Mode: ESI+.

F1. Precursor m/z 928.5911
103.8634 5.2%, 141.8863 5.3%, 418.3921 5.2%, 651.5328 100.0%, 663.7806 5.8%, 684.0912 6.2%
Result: Lipid: PI 40:6 (C49H83O13P, [M+NH4]+).

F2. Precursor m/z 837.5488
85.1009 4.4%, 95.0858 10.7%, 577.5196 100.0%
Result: C43H82O13P+; most likely C43H81O13P as [M+H]+. No structure assigned. Likely class: Glycerophospholipids.
Fragment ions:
m/z 577.5196 C37H69O4+
m/z 95.0858 C7H11+
m/z 85.1009 C6H13+

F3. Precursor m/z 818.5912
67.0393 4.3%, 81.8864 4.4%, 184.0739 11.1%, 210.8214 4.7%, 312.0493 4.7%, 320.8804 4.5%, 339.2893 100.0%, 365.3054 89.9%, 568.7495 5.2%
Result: Tentative composition C44H85NO10P+.
Fragment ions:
m/z 365.3054 C23H41O3+
m/z 339.2893 C21H39O3+
m/z 184.0739 C5H15NO4P+

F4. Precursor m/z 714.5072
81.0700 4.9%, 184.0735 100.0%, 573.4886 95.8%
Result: Composition C39H73NO8P+; not identified further. Likely class: Glycerophospholipids.
Fragment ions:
m/z 573.4886 C37H65O4+
m/z 184.0735 C5H15NO4P+
m/z 81.0700 C6H9+

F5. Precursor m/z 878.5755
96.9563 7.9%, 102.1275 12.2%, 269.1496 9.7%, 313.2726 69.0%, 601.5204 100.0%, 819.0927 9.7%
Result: Composition C45H85NO13P+; not identified further. Likely class: Glycerophospholipids.
Fragment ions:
m/z 601.5204 C39H69O4+

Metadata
Species: Homo sapiens
Acquired on: Thermo Q Exactive Orbitrap
This injection: strain: LNCaP AI; material: LNCaP AI cells; extract: butanol-methanol (1:1); method: positive polarity, reversed-phase C18; chromatography: Reversed phase; Acquity CSH C18 (100 x 2.1mm, 1.7um)
Project: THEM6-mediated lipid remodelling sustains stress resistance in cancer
